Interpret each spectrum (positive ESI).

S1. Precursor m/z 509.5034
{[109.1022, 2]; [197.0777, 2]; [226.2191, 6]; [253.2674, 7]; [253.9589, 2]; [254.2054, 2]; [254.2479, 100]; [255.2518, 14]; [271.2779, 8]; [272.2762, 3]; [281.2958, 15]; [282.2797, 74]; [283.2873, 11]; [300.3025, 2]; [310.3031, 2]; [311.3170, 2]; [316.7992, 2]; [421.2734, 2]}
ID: C32H65N2O2+; most likely C32H64N2O2 as [M+H]+. No structure assigned. It comes off at 9.7 min.
Chance of each structure for C32H64N2O2 [M+H]+: N-[2-(tetradecanoylamino)ethyl]hexadecanamide, CCCCCCCCCCCCCCCC(=O)NCCNC(=O)CCCCCCCCCCCCC: 50%; not listed: 50%
Fragment ions: 282.2797: C18H36NO+; 281.2958: C18H37N2+; 254.2479: C16H32NO+

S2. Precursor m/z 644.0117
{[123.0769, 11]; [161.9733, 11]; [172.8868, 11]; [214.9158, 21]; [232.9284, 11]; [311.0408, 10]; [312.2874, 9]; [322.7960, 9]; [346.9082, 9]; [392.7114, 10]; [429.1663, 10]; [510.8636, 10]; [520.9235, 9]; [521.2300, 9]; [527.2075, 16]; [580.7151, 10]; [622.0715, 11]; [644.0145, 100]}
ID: Unknown. It comes off at 12.4 min.

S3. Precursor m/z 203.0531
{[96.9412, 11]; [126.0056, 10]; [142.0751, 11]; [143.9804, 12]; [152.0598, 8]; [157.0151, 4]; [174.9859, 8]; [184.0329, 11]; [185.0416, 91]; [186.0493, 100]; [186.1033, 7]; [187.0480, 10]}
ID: Diphenylsulfoxide, [O-][S+](c1ccccc1)c1ccccc1; C12H10OS, [M+H]+. No standard was run. It comes off at 4.1 min.
Chance of each structure for C12H10OS [M+H]+: Diphenylsulfoxide, [O-][S+](c1ccccc1)c1ccccc1: 100%; not listed: 0%
Fragment ions: 185.0416: C12H9S+ (H2O lost)

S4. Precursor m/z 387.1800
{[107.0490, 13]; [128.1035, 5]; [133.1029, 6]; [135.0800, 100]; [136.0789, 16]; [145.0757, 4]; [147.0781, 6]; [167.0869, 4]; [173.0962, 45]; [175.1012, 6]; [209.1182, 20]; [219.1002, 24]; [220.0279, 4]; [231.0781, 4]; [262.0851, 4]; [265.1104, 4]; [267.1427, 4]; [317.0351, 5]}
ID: The ion is C22H27O6+. It comes off at 4.5 min.
Chance of each structure for C22H26O6 [M+H]+: CC(C)(c1ccc(OCC(O)COC=O)cc1)c1ccc(OCC2CO2)cc1: 13%; CC(C)(c1ccc(OCC(O)CO)cc1)c1ccc(OCC2CC(=O)O2)cc1 (in silico): 4%; not listed: 83%
Fragment ions: 219.1002: C13H15O3+; 209.1182: C12H17O3+; 173.0962: C12H13O+; 135.0800: C9H11O+; 107.0490: C7H7O+

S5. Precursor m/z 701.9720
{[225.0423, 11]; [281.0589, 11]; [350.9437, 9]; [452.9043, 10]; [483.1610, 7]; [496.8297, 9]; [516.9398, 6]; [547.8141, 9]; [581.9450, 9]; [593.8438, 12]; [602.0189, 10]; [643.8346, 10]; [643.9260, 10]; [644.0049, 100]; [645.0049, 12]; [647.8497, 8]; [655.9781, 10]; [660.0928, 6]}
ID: Best formula C20H23BrFNO18 as [M+K]+; not identified further. It comes off at 13.9 min.
Fragment ions: 644.0049: C20H23BrNO18+ (FK lost); 643.9260: C17H17BrFKNO17+ (C3H6O lost); 602.0189: C19H22BrFNO15+ (CHKO3 lost)

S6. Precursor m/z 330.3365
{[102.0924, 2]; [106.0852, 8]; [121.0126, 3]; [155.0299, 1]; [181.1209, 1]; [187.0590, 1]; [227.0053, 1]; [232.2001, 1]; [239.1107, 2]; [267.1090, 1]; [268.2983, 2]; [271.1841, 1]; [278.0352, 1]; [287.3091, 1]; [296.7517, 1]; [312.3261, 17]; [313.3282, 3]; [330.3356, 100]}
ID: The ion is C20H44NO2+. It comes off at 6.1 min.
Fragment ions: 330.3356: C20H44NO2+ (precursor); 312.3261: C20H42NO+ (H2O lost); 268.2983: C18H38N+ (C2H6O2 lost); 106.0852: C4H12NO2+; 102.0924: C5H12NO+

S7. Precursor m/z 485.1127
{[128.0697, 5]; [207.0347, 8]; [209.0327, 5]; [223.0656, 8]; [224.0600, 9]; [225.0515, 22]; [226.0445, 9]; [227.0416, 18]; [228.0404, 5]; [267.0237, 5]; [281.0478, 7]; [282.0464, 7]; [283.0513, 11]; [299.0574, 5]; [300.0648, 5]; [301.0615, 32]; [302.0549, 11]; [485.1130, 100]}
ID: The ion is C23H21F3N2NaO3S+. Another ion of the same compound would help confirm this. It comes off at 7.2 min.
Fragment ions: 485.1130: C23H21F3N2NaO3S+ (precursor); 128.0697: C6H10NO2+

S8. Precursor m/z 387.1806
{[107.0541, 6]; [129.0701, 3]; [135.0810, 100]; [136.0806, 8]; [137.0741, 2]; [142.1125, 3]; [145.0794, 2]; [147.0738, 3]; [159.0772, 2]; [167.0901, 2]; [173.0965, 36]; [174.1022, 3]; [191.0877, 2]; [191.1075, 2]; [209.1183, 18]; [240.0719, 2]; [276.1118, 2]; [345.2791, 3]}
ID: The ion is C22H27O6+. Likely class: Benzene and substituted derivatives. It comes off at 4.4 min.
Chance of each structure for C22H26O6 [M+H]+: CC(C)(c1ccc(OCC(O)COC=O)cc1)c1ccc(OCC2CO2)cc1: 13%; CC(C)(c1ccc(OCC(O)CO)cc1)c1ccc(OCC2CC(=O)O2)cc1 (in silico): 4%; not listed: 83%
Fragment ions: 209.1183: C12H17O3+; 173.0965: C12H13O+; 135.0810: C9H11O+

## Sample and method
Acquired on: maXis
Run type: blank
Method: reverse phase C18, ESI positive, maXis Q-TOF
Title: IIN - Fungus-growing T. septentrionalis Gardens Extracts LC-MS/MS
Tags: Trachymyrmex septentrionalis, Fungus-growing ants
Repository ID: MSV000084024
